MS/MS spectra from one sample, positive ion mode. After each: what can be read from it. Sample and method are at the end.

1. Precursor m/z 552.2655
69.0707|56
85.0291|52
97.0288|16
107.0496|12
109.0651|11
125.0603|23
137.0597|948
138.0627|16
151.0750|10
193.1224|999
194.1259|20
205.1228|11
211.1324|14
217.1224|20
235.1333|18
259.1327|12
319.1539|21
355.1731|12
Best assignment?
Ion C24H42NO13+, likely [M+NH4]+ of C24H38O13; structure open. Confidence 1.00. Energy setting: 27.5.
Peaks:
- m/z 193.1224 C12H17O2+
- m/z 137.0597 C8H9O2+
- m/z 85.0291 C4H5O2+
- m/z 69.0707 C5H9+

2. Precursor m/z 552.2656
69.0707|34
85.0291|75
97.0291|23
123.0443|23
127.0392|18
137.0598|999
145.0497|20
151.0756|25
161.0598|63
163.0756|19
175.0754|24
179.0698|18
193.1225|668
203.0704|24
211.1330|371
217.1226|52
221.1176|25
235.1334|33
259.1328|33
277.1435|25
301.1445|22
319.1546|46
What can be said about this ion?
Ion C24H42NO13+, likely [M+NH4]+ of C24H38O13; structure open. Confidence 1.00. Energy setting: 27.5.
Peaks:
- m/z 217.1226 C14H17O2+
- m/z 211.1330 C12H19O3+
- m/z 193.1225 C12H17O2+
- m/z 161.0598 C10H9O2+
- m/z 137.0598 C8H9O2+
- m/z 85.0291 C4H5O2+

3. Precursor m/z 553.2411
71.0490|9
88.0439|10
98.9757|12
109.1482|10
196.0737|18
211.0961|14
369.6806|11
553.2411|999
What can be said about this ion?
No annotation. Energy setting: 27.5.

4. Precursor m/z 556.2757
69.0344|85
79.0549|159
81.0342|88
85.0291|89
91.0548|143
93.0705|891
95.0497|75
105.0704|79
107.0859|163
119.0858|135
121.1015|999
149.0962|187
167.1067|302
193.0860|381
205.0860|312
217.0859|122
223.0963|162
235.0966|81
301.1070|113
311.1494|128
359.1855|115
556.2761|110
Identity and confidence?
Ion C27H42NO11+, likely [M+NH4]+ of C27H38O11; structure open. Confidence 0.97. Energy setting: 27.5.
Peaks:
- m/z 556.2761 C27H42NO11+ precursor
- m/z 359.1855 C21H27O5+
- m/z 311.1494 C16H23O6+
- m/z 301.1070 C17H17O5+
- m/z 235.0966 C13H15O4+
- m/z 223.0963 C12H15O4+
- m/z 217.0859 C13H13O3+
- m/z 205.0860 C12H13O3+
- m/z 193.0860 C11H13O3+
- m/z 167.1067 C10H15O2+
- m/z 149.0962 C10H13O+
- m/z 121.1015 C9H13+
- m/z 119.0858 C9H11+
- m/z 107.0859 C8H11+
- m/z 105.0704 C8H9+
- m/z 95.0497 C6H7O+
- m/z 93.0705 C7H9+
- m/z 91.0548 C7H7+
- m/z 85.0291 C4H5O2+
- m/z 81.0342 C5H5O+
- m/z 79.0549 C6H7+
- m/z 69.0344 C4H5O+

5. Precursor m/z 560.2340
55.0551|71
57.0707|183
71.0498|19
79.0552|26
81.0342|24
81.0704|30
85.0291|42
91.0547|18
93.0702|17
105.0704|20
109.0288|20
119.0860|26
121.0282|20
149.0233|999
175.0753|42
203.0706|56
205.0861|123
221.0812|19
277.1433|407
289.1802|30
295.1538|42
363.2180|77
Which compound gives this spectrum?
Ion C25H38NO13+, likely [M+NH4]+ of C25H34O13; structure open. Confidence 0.96. Energy setting: 27.5.
Peaks:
- m/z 363.2180 C21H31O5+
- m/z 295.1538 C16H23O5+
- m/z 277.1433 C16H21O4+
- m/z 205.0861 C12H13O3+
- m/z 203.0706 C12H11O3+
- m/z 175.0753 C11H11O2+
- m/z 149.0233 C8H5O3+
- m/z 85.0291 C4H5O2+
- m/z 57.0707 C4H9+
- m/z 55.0551 C4H7+

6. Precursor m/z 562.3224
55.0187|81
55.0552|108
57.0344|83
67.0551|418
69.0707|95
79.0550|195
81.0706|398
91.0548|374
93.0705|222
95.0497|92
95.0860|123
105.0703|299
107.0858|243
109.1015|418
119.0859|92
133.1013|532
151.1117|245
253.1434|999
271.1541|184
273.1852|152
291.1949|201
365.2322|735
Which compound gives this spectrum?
Ion C27H48NO11+, likely [M+NH4]+ of C27H44O11; structure open. Confidence 0.99. Energy setting: 27.5.
Peaks:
- m/z 365.2322 C21H33O5+
- m/z 291.1949 C18H27O3+
- m/z 273.1852 C18H25O2+
- m/z 271.1541 C14H23O5+
- m/z 253.1434 C14H21O4+
- m/z 151.1117 C10H15O+
- m/z 133.1013 C10H13+
- m/z 119.0859 C9H11+
- m/z 109.1015 C8H13+
- m/z 107.0858 C8H11+
- m/z 105.0703 C8H9+
- m/z 95.0860 C7H11+
- m/z 95.0497 C6H7O+
- m/z 93.0705 C7H9+
- m/z 91.0548 C7H7+
- m/z 81.0706 C6H9+
- m/z 79.0550 C6H7+
- m/z 69.0707 C5H9+
- m/z 67.0551 C5H7+
- m/z 57.0344 C3H5O+
- m/z 55.0552 C4H7+
- m/z 55.0187 C3H3O+

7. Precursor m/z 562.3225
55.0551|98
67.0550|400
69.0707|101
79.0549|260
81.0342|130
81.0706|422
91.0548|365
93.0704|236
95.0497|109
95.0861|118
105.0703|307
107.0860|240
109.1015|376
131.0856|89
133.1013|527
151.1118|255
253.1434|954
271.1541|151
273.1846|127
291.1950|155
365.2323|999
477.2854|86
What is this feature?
Ion C27H48NO11+, likely [M+NH4]+ of C27H44O11; structure open. Confidence 0.99. Energy setting: 27.5.
Peaks:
- m/z 365.2323 C21H33O5+
- m/z 291.1950 C18H27O3+
- m/z 273.1846 C18H25O2+
- m/z 271.1541 C14H23O5+
- m/z 253.1434 C14H21O4+
- m/z 151.1118 C10H15O+
- m/z 133.1013 C10H13+
- m/z 131.0856 C10H11+
- m/z 109.1015 C8H13+
- m/z 107.0860 C8H11+
- m/z 105.0703 C8H9+
- m/z 95.0861 C7H11+
- m/z 95.0497 C6H7O+
- m/z 93.0704 C7H9+
- m/z 91.0548 C7H7+
- m/z 81.0706 C6H9+
- m/z 81.0342 C5H5O+
- m/z 79.0549 C6H7+
- m/z 69.0707 C5H9+
- m/z 67.0550 C5H7+
- m/z 55.0551 C4H7+

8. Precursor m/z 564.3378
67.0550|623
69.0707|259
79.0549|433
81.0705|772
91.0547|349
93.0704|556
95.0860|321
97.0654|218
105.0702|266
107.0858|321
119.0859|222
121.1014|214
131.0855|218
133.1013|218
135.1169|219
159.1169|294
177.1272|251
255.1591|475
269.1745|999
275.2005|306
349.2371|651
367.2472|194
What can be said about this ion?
Ion C27H50NO11+, likely [M+NH4]+ of C27H46O11; structure open. Confidence 0.95. Energy setting: 27.5.
Peaks:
- m/z 367.2472 C21H35O5+
- m/z 275.2005 C18H27O2+
- m/z 269.1745 C15H25O4+
- m/z 255.1591 C14H23O4+
- m/z 177.1272 C12H17O+
- m/z 159.1169 C12H15+
- m/z 135.1169 C10H15+
- m/z 133.1013 C10H13+
- m/z 131.0855 C10H11+
- m/z 121.1014 C9H13+
- m/z 119.0859 C9H11+
- m/z 107.0858 C8H11+
- m/z 105.0702 C8H9+
- m/z 97.0654 C6H9O+
- m/z 95.0860 C7H11+
- m/z 93.0704 C7H9+
- m/z 91.0547 C7H7+
- m/z 81.0705 C6H9+
- m/z 79.0549 C6H7+
- m/z 69.0707 C5H9+
- m/z 67.0550 C5H7+

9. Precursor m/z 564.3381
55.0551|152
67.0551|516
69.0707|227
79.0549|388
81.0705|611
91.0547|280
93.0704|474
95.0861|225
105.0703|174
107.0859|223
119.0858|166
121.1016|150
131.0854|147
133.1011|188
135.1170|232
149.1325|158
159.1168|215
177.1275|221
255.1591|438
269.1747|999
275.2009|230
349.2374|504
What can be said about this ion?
Ion C27H50NO11+, likely [M+NH4]+ of C27H46O11; structure open. Confidence 0.95. Energy setting: 27.5.
Peaks:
- m/z 275.2009 C18H27O2+
- m/z 269.1747 C15H25O4+
- m/z 255.1591 C14H23O4+
- m/z 177.1275 C12H17O+
- m/z 159.1168 C12H15+
- m/z 149.1325 C11H17+
- m/z 135.1170 C10H15+
- m/z 133.1011 C10H13+
- m/z 131.0854 C10H11+
- m/z 121.1016 C9H13+
- m/z 119.0858 C9H11+
- m/z 107.0859 C8H11+
- m/z 105.0703 C8H9+
- m/z 95.0861 C7H11+
- m/z 93.0704 C7H9+
- m/z 91.0547 C7H7+
- m/z 81.0705 C6H9+
- m/z 79.0549 C6H7+
- m/z 69.0707 C5H9+
- m/z 67.0551 C5H7+
- m/z 55.0551 C4H7+

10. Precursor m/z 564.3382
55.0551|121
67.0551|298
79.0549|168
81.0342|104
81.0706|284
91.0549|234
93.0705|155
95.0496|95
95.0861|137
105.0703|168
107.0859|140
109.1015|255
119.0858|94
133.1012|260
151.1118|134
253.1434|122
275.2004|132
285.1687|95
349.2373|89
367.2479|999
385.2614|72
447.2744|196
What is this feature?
Ion C27H50NO11+, likely [M+NH4]+ of C27H46O11; structure open. Confidence 0.96. Energy setting: 27.5.
Peaks:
- m/z 447.2744 C26H39O6+
- m/z 367.2479 C21H35O5+
- m/z 275.2004 C18H27O2+
- m/z 253.1434 C14H21O4+
- m/z 151.1118 C10H15O+
- m/z 133.1012 C10H13+
- m/z 119.0858 C9H11+
- m/z 109.1015 C8H13+
- m/z 107.0859 C8H11+
- m/z 105.0703 C8H9+
- m/z 95.0861 C7H11+
- m/z 95.0496 C6H7O+
- m/z 93.0705 C7H9+
- m/z 91.0549 C7H7+
- m/z 81.0706 C6H9+
- m/z 81.0342 C5H5O+
- m/z 79.0549 C6H7+
- m/z 67.0551 C5H7+
- m/z 55.0551 C4H7+

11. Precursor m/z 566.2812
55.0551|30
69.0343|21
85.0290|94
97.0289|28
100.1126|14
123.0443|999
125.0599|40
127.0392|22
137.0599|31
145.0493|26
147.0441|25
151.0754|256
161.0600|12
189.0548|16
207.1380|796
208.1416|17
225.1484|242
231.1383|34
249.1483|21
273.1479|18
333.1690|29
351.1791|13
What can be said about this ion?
Ion C25H44NO13+, likely [M+NH4]+ of C25H40O13; structure open. Confidence 0.98. Energy setting: 27.5.
Peaks:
- m/z 225.1484 C13H21O3+
- m/z 207.1380 C13H19O2+
- m/z 151.0754 C9H11O2+
- m/z 125.0599 C7H9O2+
- m/z 123.0443 C7H7O2+
- m/z 85.0290 C4H5O2+

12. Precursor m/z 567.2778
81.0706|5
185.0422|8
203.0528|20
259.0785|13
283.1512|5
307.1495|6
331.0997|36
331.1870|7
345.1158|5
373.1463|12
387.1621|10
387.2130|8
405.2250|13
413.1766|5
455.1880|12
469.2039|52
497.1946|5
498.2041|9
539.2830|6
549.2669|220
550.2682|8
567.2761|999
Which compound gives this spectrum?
Ion C27H44NaO11+, likely [M+Na]+ of C27H44O11; structure open. Confidence 0.98. Energy setting: 27.5.
Peaks:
- m/z 567.2761 C27H44NaO11+ precursor
- m/z 549.2669 C27H42NaO10+ (H2O lost)
- m/z 469.2039 C21H34NaO10+ (C6H10O lost)
- m/z 455.1880 C20H32NaO10+
- m/z 405.2250 C21H34NaO6+
- m/z 387.1621 C16H28NaO9+
- m/z 373.1463 C15H26NaO9+
- m/z 331.0997 C12H20NaO9+
- m/z 259.0785 C9H16NaO7+
- m/z 203.0528 C6H12NaO6+

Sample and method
Source given for the study: Ardisia japonica
Acquired on: Q Exactive
Data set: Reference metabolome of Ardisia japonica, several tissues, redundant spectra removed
